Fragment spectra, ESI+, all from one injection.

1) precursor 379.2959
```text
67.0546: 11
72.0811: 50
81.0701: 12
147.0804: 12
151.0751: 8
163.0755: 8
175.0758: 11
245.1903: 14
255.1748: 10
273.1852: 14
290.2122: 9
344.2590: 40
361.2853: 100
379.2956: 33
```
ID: Likely formula C22H38N2O3 ([M+H]+, ion C22H39N2O3+). Estimated probability 0.88. Retention time: 486 s.

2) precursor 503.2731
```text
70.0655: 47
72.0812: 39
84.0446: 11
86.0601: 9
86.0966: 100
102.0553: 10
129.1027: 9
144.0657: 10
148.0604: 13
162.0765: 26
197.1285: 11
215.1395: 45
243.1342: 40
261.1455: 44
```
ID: Likely formula C22H38N4O9 ([M+H]+, ion C22H39N4O9+). Likely class: Polypeptides. Estimated probability 0.97. Retention time: 267 s.

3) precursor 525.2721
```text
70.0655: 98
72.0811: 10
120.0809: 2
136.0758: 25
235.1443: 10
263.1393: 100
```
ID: Ion formula C28H37N4O6+; adduct and structure open. Likely class: Carboxylic acids and derivatives. Estimated probability 0.97. Retention time: 349 s.

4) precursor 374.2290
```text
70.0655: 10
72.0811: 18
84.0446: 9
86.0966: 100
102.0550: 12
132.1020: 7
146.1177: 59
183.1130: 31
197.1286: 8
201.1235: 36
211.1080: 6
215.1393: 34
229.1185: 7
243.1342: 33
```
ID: Likely formula C17H31N3O6 ([M+H]+, ion C17H32N3O6+). Likely class: Polypeptides. Estimated probability 1.00. Retention time: 301 s.

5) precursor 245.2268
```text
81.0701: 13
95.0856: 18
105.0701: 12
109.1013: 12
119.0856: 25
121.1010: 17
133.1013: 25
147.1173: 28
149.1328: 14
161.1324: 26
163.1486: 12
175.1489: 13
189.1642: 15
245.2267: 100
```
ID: The ion is best explained as C18H29+. Retention time: 712 s.

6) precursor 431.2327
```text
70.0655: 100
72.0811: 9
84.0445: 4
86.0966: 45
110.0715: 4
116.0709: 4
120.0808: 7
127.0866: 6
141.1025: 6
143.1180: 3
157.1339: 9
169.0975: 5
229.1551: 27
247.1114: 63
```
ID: Likely formula C19H34N4O5S ([M+H]+, ion C19H35N4O5S+). Estimated probability 0.97. Retention time: 281 s.

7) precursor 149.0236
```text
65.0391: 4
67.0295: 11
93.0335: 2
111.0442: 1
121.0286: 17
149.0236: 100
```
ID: Ion formula C8H5O3+; adduct and structure open. Estimated probability 1.00. Retention time: 718 s.

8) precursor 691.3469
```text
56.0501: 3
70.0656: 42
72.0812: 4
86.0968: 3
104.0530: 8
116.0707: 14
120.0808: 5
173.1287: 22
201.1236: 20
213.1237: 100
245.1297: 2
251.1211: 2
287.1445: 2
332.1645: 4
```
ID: Ion formula C33H51N6O8S+; adduct and structure open. Likely class: Polypeptides. Estimated probability 0.98. Retention time: 375 s.

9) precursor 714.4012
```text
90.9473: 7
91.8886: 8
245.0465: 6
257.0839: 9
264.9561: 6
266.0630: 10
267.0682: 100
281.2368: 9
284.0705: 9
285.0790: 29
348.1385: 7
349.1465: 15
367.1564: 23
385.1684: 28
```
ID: Not annotated. Retention time: 546 s.

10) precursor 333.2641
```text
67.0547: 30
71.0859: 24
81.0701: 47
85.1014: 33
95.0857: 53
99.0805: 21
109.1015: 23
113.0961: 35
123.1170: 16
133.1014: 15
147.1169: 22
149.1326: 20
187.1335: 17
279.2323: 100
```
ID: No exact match. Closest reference: FA 18:1;O2 ([M+H]+ 315.2530), shifted by +18.0106 (+H2O). That gives C18H37O5+. Suggests water added: a hydrated form, or a less dehydrated ion of the same compound. Retention time: 593 s.

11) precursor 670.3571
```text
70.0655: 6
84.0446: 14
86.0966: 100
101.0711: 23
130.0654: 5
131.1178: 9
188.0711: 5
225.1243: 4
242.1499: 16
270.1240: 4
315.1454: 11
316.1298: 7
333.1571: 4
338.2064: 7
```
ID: Ion formula C33H48N7O8+; adduct and structure open. Estimated probability 0.96. Retention time: 486 s.

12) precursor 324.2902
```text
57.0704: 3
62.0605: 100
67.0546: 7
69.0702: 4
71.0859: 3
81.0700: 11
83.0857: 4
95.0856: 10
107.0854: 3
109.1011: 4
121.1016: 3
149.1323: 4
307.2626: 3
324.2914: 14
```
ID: [M+H]+ of NAE 18:2, C20H37NO2. Estimated probability 0.97. Retention time: 731 s.

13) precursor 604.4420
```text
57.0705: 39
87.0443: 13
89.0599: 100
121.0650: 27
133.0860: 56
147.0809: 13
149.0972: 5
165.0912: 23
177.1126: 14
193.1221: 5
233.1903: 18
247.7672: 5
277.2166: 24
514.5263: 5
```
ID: Likely formula C32H58O9 ([M+NH4]+, ion C32H62NO9+). Likely class: Benzene and substituted derivatives. Estimated probability 0.96. Retention time: 706 s.
Ranked candidates for C32H58O9 [M+NH4]+: CCOCCOCCOCCOCCOCCOCCOCCOCCOc1ccc(C(C)(C)CC(C)(C)C)cc1 (in silico), p=0.18; none of these, p=0.82

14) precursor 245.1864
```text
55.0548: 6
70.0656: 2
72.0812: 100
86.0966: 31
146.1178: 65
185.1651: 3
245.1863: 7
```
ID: Likely formula C12H24N2O3 ([M+H]+, ion C12H25N2O3+). Likely class: Carboxylic acids and derivatives. Estimated probability 1.00. Retention time: 264 s.

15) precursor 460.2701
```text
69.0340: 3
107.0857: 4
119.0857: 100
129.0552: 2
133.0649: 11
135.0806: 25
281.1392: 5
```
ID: Precursor ion composition C26H38NO6+; no structure assigned. Retention time: 693 s.

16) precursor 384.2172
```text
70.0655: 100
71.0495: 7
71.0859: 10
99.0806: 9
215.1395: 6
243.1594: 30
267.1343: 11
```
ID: Formula only (level 4): C23H29NO4, [M+H]+. Retention time: 478 s.

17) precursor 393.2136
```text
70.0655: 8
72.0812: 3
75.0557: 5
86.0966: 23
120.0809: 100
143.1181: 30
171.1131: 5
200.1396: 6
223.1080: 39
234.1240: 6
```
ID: Likely formula C19H28N4O5 ([M+H]+, ion C19H29N4O5+). Likely class: Polypeptides. Estimated probability 0.96. Retention time: 312 s.

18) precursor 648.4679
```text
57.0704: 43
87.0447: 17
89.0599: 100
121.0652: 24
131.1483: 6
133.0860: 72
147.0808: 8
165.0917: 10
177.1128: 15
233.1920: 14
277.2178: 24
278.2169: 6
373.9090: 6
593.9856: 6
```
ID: Likely formula C34H62O10 ([M+NH4]+, ion C34H66NO10+). Likely class: Benzene and substituted derivatives. Estimated probability 0.95. Retention time: 705 s.
Ranked candidates for C34H62O10 [M+NH4]+: CCOCCOCCOCCOCCOCCOCCOCCOCCOCCOc1ccc(C(C)(C)CC(C)(C)C)cc1 (in silico), p=0.19; none of these, p=0.81

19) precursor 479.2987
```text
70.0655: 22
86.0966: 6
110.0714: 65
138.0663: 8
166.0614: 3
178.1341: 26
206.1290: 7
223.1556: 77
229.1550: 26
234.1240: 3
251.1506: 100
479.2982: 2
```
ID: Ion formula C23H39N6O5+; adduct and structure open. Likely class: Polypeptides. Estimated probability 1.00. Retention time: 242 s.

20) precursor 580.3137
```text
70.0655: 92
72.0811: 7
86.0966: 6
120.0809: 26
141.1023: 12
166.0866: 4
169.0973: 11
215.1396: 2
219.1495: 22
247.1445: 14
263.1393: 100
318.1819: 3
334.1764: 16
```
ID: Likely formula C31H41N5O6 ([M+H]+, ion C31H42N5O6+). Likely class: Polypeptides. Estimated probability 0.99. Retention time: 380 s.
Ranked candidates for C31H41N5O6 [M+H]+: CC(NC(=O)C(NC(=O)C(N)Cc1ccccc1)C(C)C)C(=O)N1CCCC1C(=O)NC(Cc1ccccc1)C(=O)O (in silico), p=0.20; none of these, p=0.80

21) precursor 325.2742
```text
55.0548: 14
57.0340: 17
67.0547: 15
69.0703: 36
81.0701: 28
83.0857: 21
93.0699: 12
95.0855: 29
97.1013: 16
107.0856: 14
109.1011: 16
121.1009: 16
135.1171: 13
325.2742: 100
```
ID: Ion formula C20H37O3+; adduct and structure open. Likely class: Glycerolipids. Estimated probability 1.00. Retention time: 682 s.

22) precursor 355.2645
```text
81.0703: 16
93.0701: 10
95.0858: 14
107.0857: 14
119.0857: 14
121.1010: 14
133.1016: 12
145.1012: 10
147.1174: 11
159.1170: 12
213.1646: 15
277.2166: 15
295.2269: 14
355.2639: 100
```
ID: Tentative composition C24H35O2+. Estimated probability 0.84. Retention time: 616 s.

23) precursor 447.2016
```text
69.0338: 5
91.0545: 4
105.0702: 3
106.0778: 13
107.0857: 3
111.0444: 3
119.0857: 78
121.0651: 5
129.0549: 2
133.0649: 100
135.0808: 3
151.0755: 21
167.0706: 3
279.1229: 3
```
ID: Likely formula C24H30O8 ([M+H]+, ion C24H31O8+). Estimated probability 0.75. Retention time: 592 s.
Ranked candidates for C24H30O8 [M+H]+: COc1ccc(C2OC3COC(c4ccc(C)c(C)c4)OC3C(C(O)CO)O2)cc1OC, p=0.13; COc1ccc(C2OCC3OC(c4ccc(C)c(C)c4)OC(C(O)CO)C3O2)cc1OC, p=0.09; none of these, p=0.78

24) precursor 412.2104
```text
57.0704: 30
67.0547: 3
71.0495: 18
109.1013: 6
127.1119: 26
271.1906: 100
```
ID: Ion formula C17H35NO8P+; adduct and structure open. Likely class: Glycerophospholipids. Estimated probability 1.00. Retention time: 557 s.

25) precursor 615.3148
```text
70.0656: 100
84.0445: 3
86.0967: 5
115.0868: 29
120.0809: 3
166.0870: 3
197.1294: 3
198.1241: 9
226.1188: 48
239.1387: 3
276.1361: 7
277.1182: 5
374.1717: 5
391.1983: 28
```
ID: Likely formula C30H42N6O8 ([M+H]+, ion C30H43N6O8+). Estimated probability 0.93. Retention time: 441 s.
Ranked candidates for C30H42N6O8 [M+H]+: CCC(C)C(NC(=O)C1CCC(=O)N1)C(=O)N1CCCC1C(=O)NC(CCC(N)=O)C(=O)NC(Cc1ccccc1)C(=O)O (in silico), p=0.18; none of these, p=0.82

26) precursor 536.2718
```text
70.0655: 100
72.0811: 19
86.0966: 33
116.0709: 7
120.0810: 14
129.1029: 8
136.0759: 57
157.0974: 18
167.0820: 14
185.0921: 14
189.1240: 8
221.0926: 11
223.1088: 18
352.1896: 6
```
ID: Likely formula C25H37N5O8 ([M+H]+, ion C25H38N5O8+). Likely class: Polypeptides. Estimated probability 0.99. Retention time: 296 s.

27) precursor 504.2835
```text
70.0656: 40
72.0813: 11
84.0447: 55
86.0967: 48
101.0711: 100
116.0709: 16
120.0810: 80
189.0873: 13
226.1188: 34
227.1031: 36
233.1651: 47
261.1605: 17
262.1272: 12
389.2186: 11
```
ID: Likely formula C25H37N5O6 ([M+H]+, ion C25H38N5O6+). Likely class: Carboxylic acids and derivatives. Estimated probability 0.99. Retention time: 293 s.
Ranked candidates for C25H37N5O6 [M+H]+: CC(C)CC(NC(=O)C(N)Cc1ccccc1)C(=O)NC(CCC(N)=O)C(=O)N1CCCC1C(=O)O (in silico), p=0.19; none of these, p=0.81

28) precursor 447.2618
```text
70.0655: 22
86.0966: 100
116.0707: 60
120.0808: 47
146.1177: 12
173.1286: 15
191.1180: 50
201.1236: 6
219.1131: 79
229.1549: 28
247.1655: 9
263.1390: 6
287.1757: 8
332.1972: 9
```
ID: Likely formula C23H34N4O5 ([M+H]+, ion C23H35N4O5+). Likely class: Polypeptides. Estimated probability 1.00. Retention time: 353 s.

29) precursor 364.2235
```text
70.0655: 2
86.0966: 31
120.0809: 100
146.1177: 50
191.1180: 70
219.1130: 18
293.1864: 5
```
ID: Likely formula C19H29N3O4 ([M+H]+, ion C19H30N3O4+). Likely class: Polypeptides. Estimated probability 0.99. Retention time: 372 s.
Ranked candidates for C19H29N3O4 [M+H]+: COC(=O)C(CC(C)C)NC(=O)C(Cc1ccccc1)NC(=O)C(C)N (in silico), p=0.14; none of these, p=0.86

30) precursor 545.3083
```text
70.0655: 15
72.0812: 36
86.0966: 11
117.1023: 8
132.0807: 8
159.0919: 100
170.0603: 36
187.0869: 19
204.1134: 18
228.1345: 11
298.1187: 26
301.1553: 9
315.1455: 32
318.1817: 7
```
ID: Likely formula C27H40N6O6 ([M+H]+, ion C27H41N6O6+). Estimated probability 0.98. Retention time: 367 s.
Ranked candidates for C27H40N6O6 [M+H]+: CC(C)CC(NC(=O)C(NC(=O)C(CCC(N)=O)NC(=O)C(N)Cc1c[nH]c2ccccc12)C(C)C)C(=O)O (in silico), p=0.11; CCC(C)C(NC(=O)C(NC(=O)C(CCC(N)=O)NC(=O)C(N)Cc1c[nH]c2ccccc12)C(C)C)C(=O)O (in silico), p=0.06; none of these, p=0.83

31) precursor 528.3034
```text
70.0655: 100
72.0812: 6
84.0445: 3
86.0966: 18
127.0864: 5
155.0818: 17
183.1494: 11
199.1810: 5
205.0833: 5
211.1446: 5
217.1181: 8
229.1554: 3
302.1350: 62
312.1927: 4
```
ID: Likely formula C24H41N5O8 ([M+H]+, ion C24H42N5O8+). Likely class: Polypeptides. Estimated probability 0.99. Retention time: 263 s.

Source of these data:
Source given for the study: 818|Bacteroides thetaiotaomicron
Mass spectrometer: Q Exactive
Extract: C18 SPE, methanol-water (1:1)
Medium: PSB
Time: 72 h
Method: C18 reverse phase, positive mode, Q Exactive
Treatment: Burger extract
Title: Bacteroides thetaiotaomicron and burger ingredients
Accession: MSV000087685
